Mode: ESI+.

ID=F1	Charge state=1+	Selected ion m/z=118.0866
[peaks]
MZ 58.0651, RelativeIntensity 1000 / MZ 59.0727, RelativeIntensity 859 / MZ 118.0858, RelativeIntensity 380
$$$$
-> Ion formula C5H12NO2+; adduct and structure open. Likely class: Carboxylic acids and derivatives. (p = 1.00). Observed at 8.9 min.
Fragment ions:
  58.0651 = C3H8N+ (loss of C2H4O2)
  118.0858 = precursor

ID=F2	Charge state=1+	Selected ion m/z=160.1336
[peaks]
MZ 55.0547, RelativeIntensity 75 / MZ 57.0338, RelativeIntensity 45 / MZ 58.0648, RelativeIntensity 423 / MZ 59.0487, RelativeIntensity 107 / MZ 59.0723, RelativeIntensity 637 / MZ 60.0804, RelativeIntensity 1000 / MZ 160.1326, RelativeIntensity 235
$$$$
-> Ion formula C8H18NO2+; adduct and structure open. (p = 1.00). Observed at 9.2 min.
Fragment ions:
  55.0547 = C4H7+
  57.0338 = C3H5O+
  58.0648 = C3H8N+
  59.0487 = C3H7O+
  60.0804 = C3H10N+
  160.1326 = precursor

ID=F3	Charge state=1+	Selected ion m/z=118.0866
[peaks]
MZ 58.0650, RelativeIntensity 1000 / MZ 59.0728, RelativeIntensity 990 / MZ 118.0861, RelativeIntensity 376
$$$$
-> Ion formula C5H12NO2+; adduct and structure open. (p = 1.00). Observed at 9.4 min.
Fragment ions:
  58.0650 = C3H8N+ (loss of C2H4O2)
  118.0861 = precursor

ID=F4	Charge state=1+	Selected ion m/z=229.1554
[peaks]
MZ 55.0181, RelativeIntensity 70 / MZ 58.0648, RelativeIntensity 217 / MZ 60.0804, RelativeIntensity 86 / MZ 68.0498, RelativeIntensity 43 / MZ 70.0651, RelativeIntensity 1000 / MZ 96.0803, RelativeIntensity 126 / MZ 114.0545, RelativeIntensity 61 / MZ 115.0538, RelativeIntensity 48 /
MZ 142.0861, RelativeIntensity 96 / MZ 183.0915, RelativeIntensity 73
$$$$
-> Ion formula C11H21N2O3+; adduct and structure open. Likely class: Carboxylic acids and derivatives. (p = 0.99). Observed at 9.5 min.
Chance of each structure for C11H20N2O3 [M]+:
  0.30 Tmap, CC(C(=O)N1CCCC1C(=O)[O-])[N+](C)(C)C
  0.70 none of these
Fragment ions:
  55.0181 = C3H3O+
  58.0648 = C3H8N+
  60.0804 = C3H10N+
  68.0498 = C4H6N+
  70.0651 = C4H8N+
  96.0803 = C6H10N+
  114.0545 = C5H8NO2+
  115.0538 = C9H7+
  142.0861 = C7H12NO2+ (loss of C4H9NO)

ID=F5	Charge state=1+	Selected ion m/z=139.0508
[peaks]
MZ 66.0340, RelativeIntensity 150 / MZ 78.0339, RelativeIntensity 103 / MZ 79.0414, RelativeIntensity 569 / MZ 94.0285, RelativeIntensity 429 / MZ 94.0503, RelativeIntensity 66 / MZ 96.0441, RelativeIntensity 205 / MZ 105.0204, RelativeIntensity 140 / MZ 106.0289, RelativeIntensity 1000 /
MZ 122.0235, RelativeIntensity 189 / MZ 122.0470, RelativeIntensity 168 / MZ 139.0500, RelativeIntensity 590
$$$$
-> Level 3: C6H6N2O2 | [M+H]+ | Nicotinamide N-oxide or isomer | NC(=O)c1ccc[n+]([O-])c1. Observed at 9.7 min.
Fragment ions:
  66.0340 = C4H4N+ (loss of C2H3NO2)
  78.0339 = C5H4N+ (loss of CH3NO2)
  79.0414 = C5H5N+•
  94.0285 = C5H4NO+ (loss of CH3NO)
  96.0441 = C5H6NO+ (loss of HNCO)
  122.0235 = C6H4NO2+ (loss of NH3)
  122.0470 = C6H6N2O+•
  139.0500 = precursor

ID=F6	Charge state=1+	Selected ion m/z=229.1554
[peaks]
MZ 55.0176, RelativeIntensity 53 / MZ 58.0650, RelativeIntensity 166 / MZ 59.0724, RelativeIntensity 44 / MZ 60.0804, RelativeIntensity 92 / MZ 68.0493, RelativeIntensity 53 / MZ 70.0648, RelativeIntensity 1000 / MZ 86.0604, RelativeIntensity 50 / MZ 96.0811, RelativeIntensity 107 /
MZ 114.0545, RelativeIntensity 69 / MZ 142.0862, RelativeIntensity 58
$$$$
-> Ion formula C11H21N2O3+; adduct and structure open. Likely class: Carboxylic acids and derivatives. (p = 0.99). Observed at 9.9 min.
Chance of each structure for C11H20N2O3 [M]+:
  0.30 Tmap, CC(C(=O)N1CCCC1C(=O)[O-])[N+](C)(C)C
  0.70 none of these
Fragment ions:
  55.0176 = C3H3O+
  58.0650 = C3H8N+
  60.0804 = C3H10N+
  68.0493 = C4H6N+
  70.0648 = C4H8N+
  86.0604 = C4H8NO+
  96.0811 = C6H10N+
  114.0545 = C5H8NO2+
  142.0862 = C7H12NO2+ (loss of C4H9NO)

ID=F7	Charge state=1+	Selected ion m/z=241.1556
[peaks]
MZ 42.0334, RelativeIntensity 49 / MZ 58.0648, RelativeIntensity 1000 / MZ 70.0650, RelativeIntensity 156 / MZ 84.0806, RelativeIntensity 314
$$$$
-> Ion formula C12H21N2O3+; adduct and structure open. Likely class: Carboxylic acids and derivatives. (p = 1.00). Observed at 10.4 min.
Chance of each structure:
  0.30 N,N-dimethyl-prolyl-proline, C[N+]1(C)CCCC1C(=O)N1CCCC1C(=O)O as [M]+
  0.03 CN(C)CCC=CC(=O)N1CCCC1C(=O)O as [M+H]+ (in silico)
  0.67 none of these
Fragment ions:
  42.0334 = C2H4N+
  58.0648 = C3H8N+
  70.0650 = C4H8N+
  84.0806 = C5H10N+

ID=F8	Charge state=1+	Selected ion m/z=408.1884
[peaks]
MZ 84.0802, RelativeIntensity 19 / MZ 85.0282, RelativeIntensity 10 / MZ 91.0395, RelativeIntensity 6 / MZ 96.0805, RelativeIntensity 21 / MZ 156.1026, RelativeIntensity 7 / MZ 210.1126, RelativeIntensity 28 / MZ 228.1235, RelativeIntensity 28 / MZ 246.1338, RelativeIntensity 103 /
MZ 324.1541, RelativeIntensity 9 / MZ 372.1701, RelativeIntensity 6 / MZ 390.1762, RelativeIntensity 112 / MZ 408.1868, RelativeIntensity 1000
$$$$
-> Ion formula probably C17H30NO10+. (p = 0.73). Observed at 10.9 min.
Fragment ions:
  84.0802 = C5H10N+
  85.0282 = C4H5O2+
  91.0395 = C3H7O3+
  96.0805 = C6H10N+
  210.1126 = C11H16NO3+
  228.1235 = C11H18NO4+
  246.1338 = C11H20NO5+
  390.1762 = C17H28NO9+ (loss of H2O)
  408.1868 = precursor

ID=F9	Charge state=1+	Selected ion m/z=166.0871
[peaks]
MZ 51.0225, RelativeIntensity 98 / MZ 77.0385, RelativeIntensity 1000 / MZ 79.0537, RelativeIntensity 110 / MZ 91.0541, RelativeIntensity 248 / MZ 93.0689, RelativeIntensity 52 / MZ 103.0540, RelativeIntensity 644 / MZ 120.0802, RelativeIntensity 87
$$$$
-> Phenylalanine, C9H11NO2, [M+H]+, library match (level 2). SMILES OC(=O)C(N)Cc1ccccc1. (Organic acids and derivatives > Carboxylic acids and derivatives). Observed at 11.0 min.
Fragment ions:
  51.0225 = C4H3+
  77.0385 = C6H5+ phenyl
  79.0537 = C6H7+ (piece *c1ccccc1)
  91.0541 = C7H7+ benzyl/tropylium
  93.0689 = C7H9+ (piece *Cc1ccccc1)
  103.0540 = C8H7+ (loss of CH5NO2)
  120.0802 = C8H10N+ phenylalanine immonium

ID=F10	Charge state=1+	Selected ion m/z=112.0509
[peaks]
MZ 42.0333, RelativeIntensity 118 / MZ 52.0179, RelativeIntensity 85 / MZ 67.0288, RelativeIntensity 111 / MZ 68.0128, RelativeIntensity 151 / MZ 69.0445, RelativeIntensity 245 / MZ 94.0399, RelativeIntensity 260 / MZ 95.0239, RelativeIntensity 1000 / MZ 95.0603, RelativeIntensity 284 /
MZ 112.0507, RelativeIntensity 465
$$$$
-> [M+H]+ of Cytosine (C4H5N3O); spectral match. Nc1ccnc(=O)[nH]1 Regioisomers cannot be ruled out by MS2. (Diazines). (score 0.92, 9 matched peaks). Observed at 11.3 min.
Fragment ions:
  42.0333 = C2H4N+ (loss of C2H2N2O)
  52.0179 = C3H2N+ (loss of CH4N2O)
  67.0288 = C3H3N2+ (loss of CH3NO)
  68.0128 = C3H2NO+ (loss of CH4N2)
  69.0445 = C3H5N2+ (loss of HNCO)
  94.0399 = C4H4N3+ (loss of H2O)
  95.0239 = C4H3N2O+ (loss of NH3)
  112.0507 = precursor

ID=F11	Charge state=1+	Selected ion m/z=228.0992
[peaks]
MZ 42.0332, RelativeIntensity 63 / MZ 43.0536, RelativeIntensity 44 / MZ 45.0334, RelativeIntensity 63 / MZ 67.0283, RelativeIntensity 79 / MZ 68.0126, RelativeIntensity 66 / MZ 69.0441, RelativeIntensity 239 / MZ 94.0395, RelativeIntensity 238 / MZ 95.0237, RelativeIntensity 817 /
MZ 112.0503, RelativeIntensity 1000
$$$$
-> Level 2: Deoxycytidine | C9H13N3O4 | [M+H]+ | N=c1ccn(C2CC(O)C(CO)O2)c(O)n1. Observed at 11.4 min.
Fragment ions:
  42.0332 = C2H4N+
  43.0536 = C3H7+
  45.0334 = C2H5O+
  67.0283 = C3H3N2+
  68.0126 = C3H2NO+
  69.0441 = C3H5N2+
  94.0395 = C4H4N3+
  95.0237 = C4H3N2O+
  112.0503 = C4H6N3O+ (piece *n1ccc(=N)nc1O)

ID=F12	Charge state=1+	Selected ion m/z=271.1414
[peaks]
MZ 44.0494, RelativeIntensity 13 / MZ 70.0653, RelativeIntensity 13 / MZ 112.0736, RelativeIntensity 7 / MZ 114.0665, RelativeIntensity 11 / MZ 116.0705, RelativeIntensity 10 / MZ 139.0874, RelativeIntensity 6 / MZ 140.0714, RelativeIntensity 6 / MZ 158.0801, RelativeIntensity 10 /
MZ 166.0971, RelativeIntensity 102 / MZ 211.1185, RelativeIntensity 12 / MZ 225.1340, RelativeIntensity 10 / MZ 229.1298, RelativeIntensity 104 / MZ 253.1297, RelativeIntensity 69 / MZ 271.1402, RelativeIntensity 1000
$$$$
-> C11H19N4O4+; most likely C11H18N4O4 as [M+H]+. No structure assigned. Likely class: Carboxylic acids and derivatives. (p = 0.96). Observed at 11.5 min.
Chance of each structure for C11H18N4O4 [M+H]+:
  0.20 CC(=O)NC(CCCN=C1NC(=O)C(C)N1)C(=O)O (in silico)
  0.80 none of these
Fragment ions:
  44.0494 = C2H6N+
  70.0653 = C4H8N+
  114.0665 = C4H8N3O+
  116.0705 = C5H10NO2+
  158.0801 = C7H12NO3+
  166.0971 = C8H12N3O+
  211.1185 = C9H15N4O2+ (loss of C2H4O2)
  225.1340 = C10H17N4O2+ (loss of CH2O2)
  229.1298 = C9H17N4O3+ (loss of C2H2O)
  253.1297 = C11H17N4O3+ (loss of H2O)
  271.1402 = precursor

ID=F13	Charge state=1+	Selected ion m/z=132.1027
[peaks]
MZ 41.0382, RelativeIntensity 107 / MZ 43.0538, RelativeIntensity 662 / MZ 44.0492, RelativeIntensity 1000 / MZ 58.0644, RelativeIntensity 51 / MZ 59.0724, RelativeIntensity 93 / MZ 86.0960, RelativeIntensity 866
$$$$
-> [M+H]+ of C6H13NO2. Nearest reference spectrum Leucine, CC(C)CC(N)C(=O)O; the fit is partial, so an isomer is as likely. Compound class: Organic acids and derivatives > Carboxylic acids and derivatives. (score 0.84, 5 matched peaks). Observed at 11.7 min.
Fragment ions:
  41.0382 = C3H5+ (loss of C3H9NO2)
  43.0538 = C3H7+ (loss of C3H7NO2)
  44.0492 = C2H6N+ (loss of C4H8O2)
  86.0960 = C5H12N+ (loss of CH2O2)

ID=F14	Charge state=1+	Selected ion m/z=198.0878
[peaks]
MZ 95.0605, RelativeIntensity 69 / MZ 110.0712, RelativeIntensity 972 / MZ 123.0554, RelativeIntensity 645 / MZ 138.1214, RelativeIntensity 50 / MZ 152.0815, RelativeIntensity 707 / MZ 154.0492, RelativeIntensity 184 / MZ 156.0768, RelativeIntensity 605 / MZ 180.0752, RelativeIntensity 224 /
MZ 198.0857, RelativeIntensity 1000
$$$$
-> Formula C8H11N3O3, ion [M+H]+. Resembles N-Acetylhistidine (CC(=O)NC(Cc1cnc[nH]1)C(=O)O) but not peak for peak; possibly an isomer. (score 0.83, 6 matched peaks). Observed at 11.8 min.
Fragment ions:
  95.0605 = C5H7N2+
  110.0712 = C5H8N3+ (loss of C3H4O3)
  152.0815 = C7H10N3O+ (loss of CH2O2)
  156.0768 = C6H10N3O2+ (loss of C2H2O)
  198.0857 = precursor

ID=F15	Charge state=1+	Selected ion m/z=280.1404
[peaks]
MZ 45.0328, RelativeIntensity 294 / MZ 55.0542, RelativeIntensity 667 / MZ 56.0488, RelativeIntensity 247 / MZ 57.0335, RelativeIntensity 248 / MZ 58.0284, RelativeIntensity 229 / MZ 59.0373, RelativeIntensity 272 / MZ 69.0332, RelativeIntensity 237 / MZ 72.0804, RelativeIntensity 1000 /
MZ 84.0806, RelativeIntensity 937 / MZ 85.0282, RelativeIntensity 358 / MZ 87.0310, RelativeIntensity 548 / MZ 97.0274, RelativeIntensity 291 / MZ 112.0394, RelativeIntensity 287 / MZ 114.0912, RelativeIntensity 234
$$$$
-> C11H22NO7+; most likely C11H21NO7 as [M+H]+. No structure assigned. (p = 0.95). Observed at 12.1 min.
Chance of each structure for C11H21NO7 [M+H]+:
  0.10 CC(C)C(NCC(=O)C(O)C(O)C(O)CO)C(=O)O
  0.09 N-(1-deoxy-fructopyranos-1-yl)-valine betaine, CC(C)C(NCC1(O)OCC(O)C(O)C1O)C(=O)O
  0.07 N-(1-Deoxy-1-fructosyl)valine, CC(C)C(NCC1(O)OC(CO)C(O)C1O)C(=O)O
  0.74 none of these
Fragment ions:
  45.0328 = C2H5O+
  55.0542 = C4H7+
  56.0488 = C3H6N+
  57.0335 = C3H5O+
  58.0284 = C2H4NO+
  69.0332 = C4H5O+
  72.0804 = C4H10N+
  84.0806 = C5H10N+
  85.0282 = C4H5O2+
  97.0274 = C5H5O2+
  112.0394 = C5H6NO2+
  114.0912 = C6H12NO+

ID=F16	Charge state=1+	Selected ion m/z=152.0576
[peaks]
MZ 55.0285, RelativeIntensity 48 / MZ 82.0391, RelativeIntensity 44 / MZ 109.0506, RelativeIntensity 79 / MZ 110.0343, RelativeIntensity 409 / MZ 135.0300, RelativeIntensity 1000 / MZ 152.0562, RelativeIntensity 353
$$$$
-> guanine, C5H5N5O, [M+H]+, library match (level 2). SMILES Nc1nc(O)c2[nH]cnc2n1. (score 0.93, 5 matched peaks). Observed at 12.2 min.
Fragment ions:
  55.0285 = C2H3N2+ (loss of C3H3N3O)
  109.0506 = C4H5N4+ (loss of HNCO)
  110.0343 = C4H4N3O+ (loss of CH2N2)
  135.0300 = C5H3N4O+ (loss of NH3)
  152.0562 = precursor

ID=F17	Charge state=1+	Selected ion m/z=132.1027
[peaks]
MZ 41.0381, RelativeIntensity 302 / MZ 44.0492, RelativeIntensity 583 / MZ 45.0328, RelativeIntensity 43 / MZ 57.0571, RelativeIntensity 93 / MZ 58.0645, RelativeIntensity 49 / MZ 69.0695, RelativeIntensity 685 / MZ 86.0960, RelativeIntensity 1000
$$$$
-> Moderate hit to Isoleucine, CCC(C)C(N)C(=O)O; C6H13NO2 as [M+H]+. The formula is firmer than the structure. The spectrum does not separate it from Norleucine (CCCCC(N)C(=O)O). Class: Organic acids and derivatives / Carboxylic acids and derivatives. Observed at 12.4 min.
Fragment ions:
  41.0381 = C3H5+ (loss of C3H9NO2)
  44.0492 = C2H6N+ (loss of C4H8O2)
  45.0328 = C2H5O+ (loss of C4H9NO)
  58.0645 = C3H8N+ (loss of C3H6O2)
  69.0695 = C5H9+ (loss of CH5NO2)
  86.0960 = C5H12N+ (loss of CH2O2)

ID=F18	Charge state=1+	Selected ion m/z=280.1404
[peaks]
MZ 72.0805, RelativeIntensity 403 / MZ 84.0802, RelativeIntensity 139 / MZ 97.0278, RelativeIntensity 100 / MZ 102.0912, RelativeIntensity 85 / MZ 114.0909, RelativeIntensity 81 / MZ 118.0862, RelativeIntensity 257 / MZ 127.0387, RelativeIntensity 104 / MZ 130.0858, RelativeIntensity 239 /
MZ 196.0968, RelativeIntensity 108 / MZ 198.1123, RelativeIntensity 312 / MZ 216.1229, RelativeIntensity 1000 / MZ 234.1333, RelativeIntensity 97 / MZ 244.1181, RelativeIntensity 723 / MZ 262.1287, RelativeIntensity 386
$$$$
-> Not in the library, but it fragments like a known compound (CC(C)(C)C(N)C(=O)OCC(=O)C(O)C(O)C(O)CO) offset by -14.0157 = -CH2. 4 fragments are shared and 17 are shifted. So [M+H]+ of C11H21NO7. Probably one CH2 fewer (demethylated form or lower homolog); the site is not known. The link is tentative. Observed at 12.6 min.
Fragment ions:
  72.0805 = C4H10N+
  84.0802 = C5H10N+
  97.0278 = C5H5O2+
  102.0912 = C5H12NO+
  114.0909 = C6H12NO+
  118.0862 = C5H12NO2+
  130.0858 = C6H12NO2+
  196.0968 = C10H14NO3+ (loss of CH8O4)
  198.1123 = C10H16NO3+ (loss of CH6O4)
  216.1229 = C10H18NO4+ (loss of CH2O2 + H2O)
  234.1333 = C10H20NO5+ (loss of CH2O2)
  244.1181 = C11H18NO5+ (loss of 2 H2O)
  262.1287 = C11H20NO6+ (loss of H2O)

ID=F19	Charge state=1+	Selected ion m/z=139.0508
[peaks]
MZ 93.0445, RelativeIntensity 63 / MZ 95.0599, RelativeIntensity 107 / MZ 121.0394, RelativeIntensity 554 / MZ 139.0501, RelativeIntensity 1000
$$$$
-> [M+H]+, C6H6N2O2, O=C(O)C=Cc1c[nH]cn1, Urocanic acid [level 2]. Compound class: Organoheterocyclic compounds / Azoles. Observed at 12.7 min.
Fragment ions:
  93.0445 = C5H5N2+ (loss of CH2O2)
  95.0599 = C5H7N2+ (loss of CO2)
  121.0394 = C6H5N2O+ (loss of H2O)
  139.0501 = precursor

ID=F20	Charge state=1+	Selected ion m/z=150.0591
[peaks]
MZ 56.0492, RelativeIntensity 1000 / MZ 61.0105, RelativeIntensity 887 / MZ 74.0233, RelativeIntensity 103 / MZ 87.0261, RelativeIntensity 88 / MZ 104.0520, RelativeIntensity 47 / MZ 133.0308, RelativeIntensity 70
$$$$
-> Level 2: Methionine | C5H11NO2S | [M+H]+ | S(C)CCC(N)C(=O)O. (Organic acids and derivatives > Carboxylic acids and derivatives). Observed at 12.9 min.
Fragment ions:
  56.0492 = C3H6N+ (loss of C2H6O2S)
  61.0105 = C2H5S+ (loss of C3H7NO2)
  74.0233 = C2H4NO2+ (loss of C3H8S)
  87.0261 = C4H7S+ (loss of CH5NO2)
  104.0520 = C4H10NS+ (loss of CH2O2)
  133.0308 = C5H9O2S+ (loss of NH3)

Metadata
Organism or sample type: Mus musculus
Mass spectrometer: Agilent 6545 series quadrupole
Sample metadata: strain: C57BL/6; time: day 8; material: feces; mouse group: B
Study: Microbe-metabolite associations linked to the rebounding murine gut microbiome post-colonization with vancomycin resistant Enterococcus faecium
